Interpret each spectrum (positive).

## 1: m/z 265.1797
x=265.1799 y=100 = C16H25O3+ (precursor)
x=95.0855 y=14 = C7H11+
x=109.1013 y=12 = C8H13+
x=81.0699 y=11 = C6H9+
x=111.0442 y=9 = C6H7O2+
x=121.1011 y=9 = C9H13+
x=205.1225 y=9
x=107.0855 y=7 = C8H11+
x=67.0544 y=6 = C5H7+
x=57.0702 y=6 = C4H9+
x=83.0491 y=6 = C5H7O+
x=97.0649 y=6 = C6H9O+
x=125.0599 y=5 = C7H9O2+
x=233.1532 y=5
x=191.1068 y=5 = C12H15O2+ loss of C4H10O
x=133.1012 y=5 = C10H13+
x=123.0804 y=4 = C8H11O+
x=83.0856 y=4 = C6H11+
What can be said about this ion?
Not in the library, but it fragments like Walleminone (C=C1CC(O)C(O)C(C)C(=O)CC2C1CC2(C)C) offset by +12.0000 = +C. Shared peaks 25, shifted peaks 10. That gives C16H24O3 ([M+H]+). The scaffold is a hypothesis. tR 11.7 min.

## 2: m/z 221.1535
x=221.1536 y=100 = C14H21O2+ (precursor)
x=175.1481 y=41 = C13H19+ loss of CH2O2
x=123.0804 y=34 = C8H11O+ loss of C6H10O
x=119.0855 y=29 = C9H11+
x=203.1431 y=25 = C14H19O+ loss of H2O
x=137.0961 y=24 = C9H13O+ loss of C5H8O
x=185.1324 y=23 = C14H17+ loss of 2 H2O
x=95.0855 y=23 = C7H11+
x=133.1012 y=20 = C10H13+ loss of C4H8O2
x=81.0699 y=16 = C6H9+
x=107.0855 y=15 = C8H11+
x=161.1325 y=15 = C12H17+ loss of C2H4O2
x=93.0698 y=14 = C7H9+
x=193.1587 y=13 = C13H21O+ loss of CO
x=121.1011 y=13 = C9H13+
x=147.1169 y=13 = C11H15+ loss of C3H6O2
x=105.0699 y=12 = C8H9+
x=109.1012 y=10 = C8H13+
Identity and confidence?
Ion formula C14H21O2+; adduct and structure open. tR 11.8 min.

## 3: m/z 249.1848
x=249.1848 y=100 = C16H25O2+ (precursor)
x=191.1431 y=66 = C13H19O+ loss of C3H6O
x=231.1744 y=37 = C16H23O+ loss of H2O
x=189.1638 y=35 = C14H21+ loss of C2H4O2
x=173.1327 y=29 = C13H17+ loss of C3H8O2
x=119.0856 y=29 = C9H11+
x=207.1743 y=28 = C14H23O+ loss of C2H2O
x=175.1115 y=23 = C12H15O+ loss of C4H10O
x=133.1012 y=19 = C10H13+
x=205.1589 y=19 = C14H21O+ loss of C2H4O
x=95.0855 y=18 = C7H11+
x=147.0806 y=16 = C10H11O+
x=189.1273 y=16 = C13H17O+ loss of C3H8O
x=147.1167 y=15 = C11H15+
x=121.1013 y=13 = C9H13+
x=161.1324 y=13 = C12H17+ loss of C4H8O2
x=59.0494 y=11 = C3H7O+
x=107.0856 y=11 = C8H11+
Which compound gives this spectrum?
Ion formula C16H25O2+; adduct and structure open. tR 11.8 min.

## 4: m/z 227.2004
x=109.1013 y=100 = C8H13+
x=151.1482 y=88 = C11H19+ loss of C3H8O2
x=95.0855 y=86 = C7H11+
x=191.1796 y=68 = C14H23+ loss of 2 H2O
x=69.0700 y=61 = C5H9+
x=121.1012 y=54 = C9H13+
x=149.1325 y=46 = C11H17+ loss of C3H10O2
x=123.1168 y=42 = C9H15+
x=135.1168 y=42
x=83.0855 y=34 = C6H11+
x=107.0856 y=34 = C8H11+
x=81.0699 y=33 = C6H9+
x=85.0648 y=20 = C5H9O+
x=186.1853 y=18
x=93.0699 y=14 = C7H9+
x=97.1011 y=12 = C7H13+
x=111.1169 y=11 = C8H15+
x=139.1120 y=10 = C9H15O+ loss of C5H12O
Best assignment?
C14H27O2+; most likely C14H26O2 as [M+H]+. No structure assigned. tR 11.8 min.

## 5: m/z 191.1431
x=191.1432 y=100 = C13H19O+ (precursor)
x=107.0856 y=30 = C8H11+ loss of C5H8O
x=121.1012 y=27 = C9H13+ loss of C4H6O
x=173.1327 y=25 = C13H17+ loss of H2O
x=131.0856 y=21 = C10H11+ loss of C3H8O
x=150.0270 y=18
x=145.1013 y=18 = C11H13+ loss of C2H6O
x=135.1170 y=18 = C10H15+ loss of C3H4O
x=149.0963 y=16 = C10H13O+ loss of C3H6
x=135.0805 y=13 = C9H11O+ loss of C4H8
x=93.0699 y=12 = C7H9+ loss of C6H10O
x=163.1119 y=11 = C11H15O+ loss of C2H4
x=133.1013 y=11 = C10H13+ loss of C3H6O
x=149.1326 y=10 = C11H17+ loss of C2H2O
x=173.0963 y=9
x=95.0855 y=9 = C7H11+ loss of C6H8O
x=121.0649 y=9 = C8H9O+ loss of C5H10
x=163.0754 y=8
Best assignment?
Ion formula C13H19O+; adduct and structure open. tR 11.8 min.

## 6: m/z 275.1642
x=234.1620 y=100 = C15H22O2+•
x=275.1636 y=66 = C17H23O3+ (precursor)
x=83.0855 y=22 = C6H11+
x=215.1434 y=20 = C15H19O+ loss of C2H4O2
x=97.1012 y=19 = C7H13+
x=163.1482 y=16 = C12H19+
x=107.0855 y=15 = C8H11+
x=145.1013 y=14 = C11H13+
x=149.0599 y=13 = C9H9O2+
x=133.1015 y=13 = C10H13+
x=198.1856 y=13
x=181.1591 y=12
x=201.1277 y=12 = C14H17O+ loss of C3H6O2
x=111.0805 y=12 = C7H11O+
x=257.1540 y=11 = C17H21O2+ loss of H2O
x=69.0700 y=11 = C5H9+
x=187.1123 y=11 = C13H15O+ loss of C4H8O2
x=93.0700 y=11 = C7H9+
Identity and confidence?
Ion formula C17H23O3+; adduct and structure open. tR 11.8 min.

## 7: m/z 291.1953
x=291.1955 y=100 = C18H27O3+ (precursor)
x=273.1852 y=57 = C18H25O2+ loss of H2O
x=171.1171 y=31 = C13H15+
x=231.1382 y=26 = C15H19O2+ loss of C3H8O
x=245.1904 y=24 = C17H25O+ loss of CH2O2
x=95.0856 y=19 = C7H11+
x=95.0493 y=19 = C6H7O+
x=159.1172 y=19 = C12H15+
x=121.1013 y=19 = C9H13+
x=213.1278 y=18 = C15H17O+ loss of C3H10O2
x=107.0856 y=18 = C8H11+
x=217.1225 y=11 = C14H17O2+ loss of C4H10O
x=259.1331 y=11
x=109.0648 y=11 = C7H9O+
x=203.1434 y=11 = C14H19O+ loss of C4H8O2
x=273.1485 y=11
x=185.1329 y=11 = C14H17+
x=81.0700 y=10 = C6H9+
What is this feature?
Ion formula C18H27O3+; adduct and structure open. tR 11.9 min.

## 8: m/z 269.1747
x=195.1381 y=100 = C12H19O2+ loss of C3H6O2
x=109.1012 y=18 = C8H13+
x=269.1749 y=14 = C15H25O4+ (precursor)
x=151.1482 y=13 = C11H19+
x=139.0754 y=13 = C8H11O2+
x=149.1326 y=12 = C11H17+
x=135.0804 y=11 = C9H11O+
x=167.1431 y=10 = C11H19O+
x=137.0962 y=10 = C9H13O+
x=191.1431 y=9 = C13H19O+ loss of C2H6O3
x=193.1588 y=8 = C13H21O+ loss of C2H4O3
x=57.0702 y=8 = C4H9+
x=237.1485 y=5 = C14H21O3+ loss of CH4O
x=73.0648 y=5 = C4H9O+
x=107.0856 y=5 = C8H11+
x=95.0855 y=5 = C7H11+
x=125.0961 y=4 = C8H13O+
x=175.1483 y=4 = C13H19+ loss of C2H6O4
Identity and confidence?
Ion formula C15H25O4+; adduct and structure open. May be an in-source fragment. tR 11.9 min.

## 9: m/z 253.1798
x=253.1799 y=100 = C15H25O3+ (precursor)
x=221.1537 y=65 = C14H21O2+ loss of CH4O
x=235.1693 y=62 = C15H23O2+ loss of H2O
x=175.1482 y=37 = C13H19+ loss of C2H6O3
x=95.0855 y=35 = C7H11+
x=95.0492 y=34 = C6H7O+
x=203.1432 y=32 = C14H19O+ loss of CH6O2
x=81.0699 y=31 = C6H9+
x=193.1588 y=27 = C13H21O+ loss of C2H4O2
x=225.1848 y=24
x=93.0699 y=24 = C7H9+
x=119.0856 y=23 = C9H11+
x=97.0649 y=21 = C6H9O+
x=133.1012 y=19 = C10H13+
x=107.0855 y=18 = C8H11+
x=105.0699 y=18 = C8H9+
x=135.1168 y=18 = C10H15+
x=109.1012 y=16 = C8H13+
What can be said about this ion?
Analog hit: Methyl jasmonate | CCC=CCC1C(=O)CCC1CC(=O)OC | [M+H]+ | delta +28.0313 | +C2H4. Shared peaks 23, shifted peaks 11. Ion C15H25O3+, neutral C15H24O3. The scaffold is a hypothesis. tR 11.9 min.

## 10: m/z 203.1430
x=139.1118 y=100 = C9H15O+ loss of C5H4
x=121.1013 y=91 = C9H13+ loss of C5H6O
x=203.1431 y=64 = C14H19O+ (precursor)
x=97.1013 y=59 = C7H13+
x=81.0700 y=49 = C6H9+
x=69.0700 y=40 = C5H9+
x=93.0699 y=25 = C7H9+
x=95.0855 y=24 = C7H11+
x=97.0649 y=18 = C6H9O+
x=111.1170 y=17 = C8H15+ loss of C6H4O
x=55.0545 y=16 = C4H7+
x=125.0961 y=16 = C8H13O+ loss of C6H6
x=185.1324 y=16 = C14H17+ loss of H2O
x=79.0542 y=14 = C6H7+
x=147.1171 y=14 = C11H15+ loss of C3H4O
x=143.0857 y=13 = C11H11+ loss of C3H8O
x=107.0856 y=13 = C8H11+ loss of C6H8O
x=119.0858 y=12 = C9H11+ loss of C5H8O
Identity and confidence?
Ion formula C14H19O+; adduct and structure open. Possibly an in-source product of scan 9. tR 11.9 min.

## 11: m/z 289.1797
x=289.1800 y=100 = C18H25O3+ (precursor)
x=271.1696 y=63 = C18H23O2+ loss of H2O
x=243.1747 y=50 = C17H23O+ loss of CH2O2
x=145.1015 y=26 = C11H13+
x=229.1230 y=23 = C15H17O2+ loss of C3H8O
x=201.1280 y=20 = C14H17O+ loss of C4H8O2
x=173.1327 y=19 = C13H17+
x=187.1120 y=17 = C13H15O+
x=157.1018 y=10 = C12H13+
x=215.1439 y=10 = C15H19O+ loss of C3H6O2
x=257.1177 y=10
x=147.1174 y=9 = C11H15+
x=187.1483 y=9 = C14H19+
x=191.1436 y=9 = C13H19O+ loss of C5H6O2
x=197.0962 y=8
x=109.1014 y=8 = C8H13+
x=159.1171 y=8 = C12H15+
x=185.1334 y=8 = C14H17+
Identity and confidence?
Ion formula C18H25O3+; adduct and structure open. tR 11.9 min.

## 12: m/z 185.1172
x=69.0700 y=100 = C5H9+
x=57.0702 y=88 = C4H9+
x=97.1012 y=79 = C7H13+ loss of C3H4O3
x=157.1012 y=75
x=121.1011 y=61 = C9H13+ loss of CH2O2 + H2O
x=97.0649 y=58 = C6H9O+ loss of C4H8O2
x=83.0855 y=47 = C6H11+
x=93.0699 y=46 = C7H9+ loss of C3H8O3
x=81.0699 y=44 = C6H9+
x=170.1091 y=41
x=79.0543 y=41 = C6H7+
x=107.0856 y=38 = C8H11+ loss of C2H6O3
x=143.0857 y=35
x=55.0546 y=34 = C4H7+
x=142.0780 y=33
x=120.9650 y=19
x=144.1385 y=18
x=139.1118 y=17 = C9H15O+ loss of CH2O2
Which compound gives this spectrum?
Ion formula C10H17O3+; adduct and structure open. tR 12.0 min.

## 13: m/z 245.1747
x=163.1481 y=100 = C12H19+ loss of CH6O4
x=245.1747 y=85 = C13H25O4+ (precursor)
x=81.0699 y=53 = C6H9+
x=83.0855 y=53 = C6H11+
x=107.0855 y=46 = C8H11+
x=95.0855 y=44 = C7H11+
x=181.1586 y=44 = C12H21O+ loss of CH2O2 + H2O
x=97.1012 y=38 = C7H13+
x=121.1012 y=34 = C9H13+
x=173.1325 y=33 = C13H17+ loss of H8O4
x=97.0647 y=25 = C6H9O+
x=111.0805 y=25 = C7H11O+
x=125.0960 y=23 = C8H13O+
x=93.0699 y=21 = C7H9+
x=69.0699 y=19 = C5H9+
x=185.1323 y=15
x=131.0855 y=14 = C10H11+
x=109.1013 y=14 = C8H13+
Best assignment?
[M+H]+ of Brassylic acid (C13H24O4); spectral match. O=C(O)CCCCCCCCCCCC(=O)O Lipid shorthand: FA 13:1;O2. Branching and double-bond position are not determined by this spectrum. tR 12.0 min.

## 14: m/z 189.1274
x=189.1274 y=100 = C13H17O+ (precursor)
x=171.1168 y=47 = C13H15+ loss of H2O
x=156.0933 y=23 = C12H12+•
x=159.1169 y=13 = C12H15+ loss of CH2O
x=145.1012 y=11 = C11H13+ loss of C2H4O
x=133.1013 y=9 = C10H13+ loss of C3H4O
x=119.0855 y=8 = C9H11+ loss of C4H6O
x=147.1168 y=7 = C11H15+ loss of C2H2O
x=105.0699 y=6 = C8H9+ loss of C5H8O
x=143.0856 y=5 = C11H11+ loss of C2H6O
x=147.0804 y=5 = C10H11O+ loss of C3H6
x=161.1326 y=4 = C12H17+ loss of CO
x=161.0959 y=4 = C11H13O+ loss of C2H4
x=174.1042 y=4
x=69.0336 y=2 = C4H5O+
x=107.0854 y=2 = C8H11+ loss of C5H6O
x=91.0541 y=2 = C7H7+ loss of C6H10O
x=117.0699 y=1
Which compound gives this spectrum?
Ion formula C13H17O+; adduct and structure open. tR 12.0 min.

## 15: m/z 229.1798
x=95.0855 y=100 = C7H11+
x=215.1642 y=87 = C12H23O3+ loss of CH2
x=81.0699 y=46 = C6H9+
x=151.1481 y=44 = C11H19+ loss of C2H6O3
x=109.1012 y=42 = C8H13+
x=83.0854 y=33 = C6H11+
x=69.0700 y=26 = C5H9+
x=161.1324 y=25 = C12H17+ loss of CH8O3
x=121.1012 y=25 = C9H13+
x=201.1272 y=13
x=133.1011 y=10 = C10H13+ loss of C3H12O3
x=169.1584 y=10 = C11H21O+ loss of C2H4O2
x=97.0648 y=9 = C6H9O+
x=67.0544 y=9 = C5H7+
x=97.1012 y=9 = C7H13+
x=87.0804 y=8 = C5H11O+
x=105.0699 y=8 = C8H9+
x=79.0543 y=8 = C6H7+
Which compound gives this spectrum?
C13H25O3+; most likely C13H24O3 as [M+H]+. No structure assigned. Class: Fatty Acyls. tR 12.0 min.

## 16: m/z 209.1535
x=209.1536 y=100 = C13H21O2+ (precursor)
x=111.1168 y=87 = C8H15+ loss of C5H6O2
x=69.0699 y=40 = C5H9+
x=99.0440 y=25 = C5H7O2+
x=107.0855 y=17 = C8H11+
x=121.1012 y=15 = C9H13+ loss of C4H8O2
x=135.1167 y=14 = C10H15+ loss of C3H6O2
x=191.1432 y=13 = C13H19O+ loss of H2O
x=149.1326 y=11 = C11H17+ loss of C2H4O2
x=85.0284 y=11 = C4H5O2+
x=81.0699 y=11 = C6H9+
x=83.0491 y=11 = C5H7O+
x=93.0699 y=10 = C7H9+
x=173.1327 y=10 = C13H17+ loss of 2 H2O
x=149.0964 y=10 = C10H13O+ loss of C3H8O
x=95.0855 y=9 = C7H11+
x=163.1481 y=7 = C12H19+ loss of CH2O2
x=67.0542 y=6 = C5H7+
Annotation?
Ion formula C13H21O2+; adduct and structure open. tR 12.0 min.

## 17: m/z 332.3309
x=332.3310 y=100 = C23H42N+ (precursor)
x=91.0542 y=48 = C7H7+
x=240.2686 y=23 = C16H34N+ loss of C7H8
x=237.1849 y=20
x=58.0654 y=16 = C3H8N+
x=187.1482 y=13
x=205.1587 y=13
x=95.0856 y=6 = C7H11+
x=109.1012 y=6 = C8H13+
x=139.0756 y=6
x=121.1012 y=3 = C9H13+
x=251.1641 y=3
x=283.1902 y=3
x=81.0699 y=2 = C6H9+
x=163.1484 y=2 = C12H19+
x=291.1573 y=2
x=111.0806 y=2
x=233.1532 y=2
Best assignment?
Ion formula C23H42N+; adduct and structure open. Class: Benzene and substituted derivatives. tR 12.0 min.

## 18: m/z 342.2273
x=279.1954 y=100 = C17H27O3+ loss of CH5NO2
x=275.1639 y=75 = C17H23O3+ loss of CH9NO2
x=293.1745 y=49 = C17H25O4+ loss of CH7NO
x=229.1585 y=40 = C16H21O+
x=57.0701 y=40 = C4H9+
x=311.1851 y=34 = C17H27O5+ loss of CH5N
x=149.0960 y=33 = C10H13O+
x=325.2007 y=33 = C18H29O5+ loss of NH3
x=247.1695 y=30 = C16H23O2+ loss of C2H9NO3
x=257.1537 y=23 = C17H21O2+ loss of CH11NO3
x=191.1069 y=19
x=201.1640 y=14 = C15H21+
x=219.1017 y=6
x=231.1749 y=6 = C16H23O+
x=161.1327 y=6 = C12H17+
x=165.0912 y=5 = C10H13O2+
x=107.0856 y=5 = C8H11+
x=233.1171 y=5
Annotation?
C18H32NO5+; most likely C18H28O5 as [M+NH4]+. No structure assigned. tR 12.1 min.

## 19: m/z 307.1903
x=307.1895 y=100 = C18H27O4+ (precursor)
x=275.1642 y=46 = C17H23O3+ loss of CH4O
x=95.0857 y=35 = C7H11+
x=247.1690 y=29 = C16H23O2+ loss of C2H4O2
x=279.1958 y=25 = C17H27O3+ loss of CO
x=81.0699 y=24 = C6H9+
x=145.1012 y=23 = C11H13+
x=133.1013 y=19 = C10H13+
x=289.2164 y=12
x=121.1012 y=10 = C9H13+
x=229.1587 y=10 = C16H21O+ loss of C2H6O3
x=157.1009 y=9 = C12H13+
x=147.1170 y=9 = C11H15+
x=69.0700 y=9 = C5H9+
x=107.0855 y=8 = C8H11+
x=123.0806 y=8 = C8H11O+
x=163.1119 y=8 = C11H15O+
x=109.1011 y=8 = C8H13+
Identity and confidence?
Ion formula C18H27O4+; adduct and structure open. tR 12.1 min.

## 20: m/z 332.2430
x=237.1850 y=100 = C15H25O2+ loss of C2H9NO3
x=187.1482 y=96 = C14H19+
x=205.1588 y=86 = C14H21O+
x=95.0855 y=32 = C7H11+
x=81.0699 y=31 = C6H9+
x=109.1011 y=23 = C8H13+
x=121.1011 y=23 = C9H13+
x=91.0542 y=22 = C7H7+
x=251.1639 y=17 = C15H23O3+ loss of C2H11NO2
x=139.0754 y=16 = C8H11O2+
x=189.1639 y=15 = C14H21+
x=283.1904 y=13 = C16H27O4+ loss of CH7NO
x=223.1695 y=11 = C14H23O2+
x=207.1745 y=10 = C14H23O+
x=163.1484 y=10 = C12H19+
x=269.1746 y=10 = C15H25O4+ loss of C2H9NO
x=233.1539 y=10 = C15H21O2+ loss of C2H13NO3
x=240.2691 y=9
What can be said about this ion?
Ion formula C17H34NO5+; adduct and structure open. tR 12.1 min.

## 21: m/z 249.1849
x=249.1849 y=100 = C16H25O2+ (precursor)
x=213.1638 y=34 = C16H21+ loss of 2 H2O
x=231.1743 y=22 = C16H23O+ loss of H2O
x=147.1169 y=13 = C11H15+
x=163.1482 y=13 = C12H19+ loss of C4H6O2
x=189.1637 y=12 = C14H21+ loss of C2H4O2
x=133.1012 y=12 = C10H13+
x=173.1326 y=11 = C13H17+ loss of C3H8O2
x=203.1796 y=11 = C15H23+ loss of CH2O2
x=107.0855 y=9 = C8H11+
x=165.1275 y=9 = C11H17O+ loss of C5H8O
x=69.0700 y=8 = C5H9+
x=95.0856 y=8 = C7H11+
x=177.1639 y=8 = C13H21+ loss of C3H4O2
x=221.1900 y=8 = C15H25O+ loss of CO
x=171.1170 y=8 = C13H15+ loss of C3H10O2
x=161.1326 y=8 = C12H17+ loss of C4H8O2
x=207.1742 y=7 = C14H23O+ loss of C2H2O
Which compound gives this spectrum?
Ion formula C16H25O2+; adduct and structure open. tR 12.1 min.

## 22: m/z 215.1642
x=57.0338 y=100 = C3H5O+
x=95.0856 y=94 = C7H11+
x=215.1649 y=49 = C12H23O3+ (precursor)
x=161.1326 y=47 = C12H17+ loss of 3 H2O
x=109.1012 y=44 = C8H13+
x=151.1483 y=42
x=81.0699 y=41 = C6H9+
x=107.0856 y=38 = C8H11+
x=97.1012 y=31 = C7H13+
x=119.0856 y=19 = C9H11+ loss of C3H12O3
x=85.0648 y=19 = C5H9O+
x=71.0492 y=17 = C4H7O+
x=169.1587 y=16
x=83.0855 y=13 = C6H11+
x=67.0544 y=13 = C5H7+
x=69.0699 y=12 = C5H9+
x=133.1011 y=12 = C10H13+ loss of C2H10O3
x=79.0543 y=10 = C6H7+
Annotation?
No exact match. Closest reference: 10-Hydroxydecanoic acid, O=C(O)CCCCCCCCCO ([M+H]+ 189.1485), shifted by +26.0157 (+C2H2). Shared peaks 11, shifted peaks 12. Likely C12H22O3, observed as [M+H]+. Treat the relationship as a lead only. tR 12.1 min.

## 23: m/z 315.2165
x=187.1482 y=100 = C14H19+
x=205.1587 y=73 = C14H21O+
x=81.0699 y=46 = C6H9+
x=95.0856 y=44 = C7H11+
x=121.1012 y=33 = C9H13+
x=109.1013 y=32 = C8H13+
x=237.1852 y=30 = C15H25O2+ loss of C2H6O3
x=67.0544 y=20 = C5H7+
x=131.0857 y=18 = C10H11+
x=107.0856 y=18 = C8H11+
x=123.0805 y=17 = C8H11O+
x=254.2117 y=16
x=145.1013 y=14 = C11H13+
x=83.0856 y=14 = C6H11+
x=125.0599 y=13 = C7H9O2+
x=163.1482 y=13 = C12H19+
x=93.0699 y=11 = C7H9+
x=111.0805 y=11 = C7H11O+
Identity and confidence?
C17H31O5+; most likely C17H30O5 as [M+H]+. No structure assigned. tR 12.1 min.

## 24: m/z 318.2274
x=255.1590 y=100 = C14H23O4+ loss of C2H9NO
x=181.1587 y=32 = C12H21O+
x=237.1485 y=26 = C14H21O3+ loss of C2H11NO2
x=111.0440 y=15 = C6H7O2+
x=269.1747 y=15 = C15H25O4+ loss of CH7NO
x=209.1536 y=14 = C13H21O2+
x=163.1482 y=6 = C12H19+
x=95.0855 y=6 = C7H11+
x=81.0699 y=5 = C6H9+
x=219.1383 y=5 = C14H19O2+ loss of C2H13NO3
x=121.1012 y=5 = C9H13+
x=173.1326 y=4 = C13H17+
x=107.0854 y=3
x=83.0491 y=3
x=191.1431 y=3
x=201.1278 y=3
x=109.1012 y=3
x=93.0698 y=3
Which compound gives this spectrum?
Ion formula C16H32NO5+; adduct and structure open. tR 12.1 min.

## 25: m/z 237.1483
x=111.0440 y=100 = C6H7O2+
x=95.0855 y=81 = C7H11+
x=237.1485 y=76 = C14H21O3+ (precursor)
x=81.0699 y=67 = C6H9+
x=67.0543 y=61 = C5H7+
x=121.1011 y=51 = C9H13+
x=163.1482 y=48 = C12H19+ loss of C2H2O3
x=109.1011 y=45 = C8H13+
x=181.1586 y=43 = C12H21O+ loss of C2O2
x=83.0491 y=40 = C5H7O+
x=93.0698 y=40 = C7H9+
x=107.0854 y=35 = C8H11+
x=205.1586 y=28
x=131.0856 y=28 = C10H11+
x=187.1481 y=27
x=145.1012 y=25 = C11H13+ loss of C3H8O3
x=209.1536 y=24 = C13H21O2+ loss of CO
x=97.0648 y=22 = C6H9O+
What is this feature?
Ion formula C14H21O3+; adduct and structure open. tR 12.2 min.

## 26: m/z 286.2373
x=254.2118 y=100 = C15H28NO2+ loss of CH4O
x=236.1729 y=26
x=109.1013 y=12 = C8H13+
x=95.0856 y=11 = C7H11+
x=191.1800 y=9 = C14H23+ loss of C2H9NO3
x=83.0854 y=8 = C6H11+
x=81.0699 y=7 = C6H9+
x=177.1388 y=7
x=107.0855 y=7 = C8H11+
x=245.1539 y=6
x=58.0655 y=6 = C3H8N+
x=67.0543 y=6 = C5H7+
x=208.1775 y=6
x=201.1632 y=6 = C15H21+ loss of CH11NO3
x=80.0007 y=5
Which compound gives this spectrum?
Ion formula C16H32NO3+; adduct and structure open. tR 12.2 min.

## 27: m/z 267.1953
x=235.1692 y=100 = C15H23O2+ loss of CH4O
x=267.1954 y=99 = C16H27O3+ (precursor)
x=239.2004 y=45
x=95.0854 y=43 = C7H11+
x=81.0699 y=36 = C6H9+
x=189.1639 y=35 = C14H21+ loss of C2H6O3
x=133.1011 y=28 = C10H13+
x=109.1011 y=27 = C8H13+
x=121.1013 y=24 = C9H13+
x=119.0854 y=23 = C9H11+
x=93.0699 y=19 = C7H9+
x=147.1167 y=19 = C11H15+
x=217.1589 y=18 = C15H21O+ loss of CH6O2
x=107.0854 y=17 = C8H11+
x=207.1736 y=17 = C14H23O+ loss of C2H4O2
x=57.0338 y=17 = C3H5O+
x=67.0543 y=17 = C5H7+
x=249.1851 y=13 = C16H25O2+ loss of H2O
What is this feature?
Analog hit: Methyl jasmonate | CCC=CCC1C(=O)CCC1CC(=O)OC | [M+H]+ | delta +42.0470 | +C3H6. (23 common, 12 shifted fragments) Ion C16H27O3+, neutral C16H26O3. Treat the relationship as a lead only. tR 12.2 min.

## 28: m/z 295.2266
x=295.2272 y=100 = C18H31O3+ (precursor)
x=109.1012 y=100 = C8H13+
x=277.2164 y=85 = C18H29O2+ loss of H2O
x=149.1327 y=82 = C11H17+
x=107.0856 y=54 = C8H11+
x=95.0856 y=51 = C7H11+
x=83.0856 y=43 = C6H11+
x=121.1012 y=41 = C9H13+
x=135.1169 y=40 = C10H15+
x=81.0700 y=38 = C6H9+
x=69.0701 y=36 = C5H9+
x=123.1168 y=36 = C9H15+
x=57.0702 y=33 = C4H9+
x=133.1014 y=31 = C10H13+
x=151.1119 y=30 = C10H15O+
x=93.0700 y=29 = C7H9+
x=97.1013 y=25 = C7H13+
x=179.1429 y=16 = C12H19O+
Best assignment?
Ion formula C18H31O3+; adduct and structure open. tR 12.2 min.

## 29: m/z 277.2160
x=89.0597 y=100
x=245.1536 y=40
x=71.0856 y=28 = C5H11+
x=277.2164 y=27 = C18H29O2+ (precursor)
x=199.1480 y=25 = C15H19+ loss of C3H10O2
x=151.0968 y=24
x=85.1012 y=20 = C6H13+
x=57.0702 y=18 = C4H9+
x=121.1012 y=11 = C9H13+
x=133.0861 y=11
x=157.1014 y=11
x=107.0856 y=11 = C8H11+
x=93.0700 y=11 = C7H9+
x=259.1695 y=10
x=259.2058 y=9 = C18H27O+ loss of H2O
x=203.1068 y=9
x=171.1168 y=9
x=143.0858 y=9 = C11H11+
Which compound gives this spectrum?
Ion formula C18H29O2+; adduct and structure open. tR 12.2 min.

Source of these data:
Listed for the study as a whole: Synechococcus, environmental samples
MS platform: Q Exactive
Preparation in this study: Positive mode LC-MS/MS on a Q Exactive; marine dissolved organic matter and algal extracts.
Sample metadata: method: positive mode MS/MS, Q Exactive
Study: DOM Interlab-LCMS 2021 - lab22
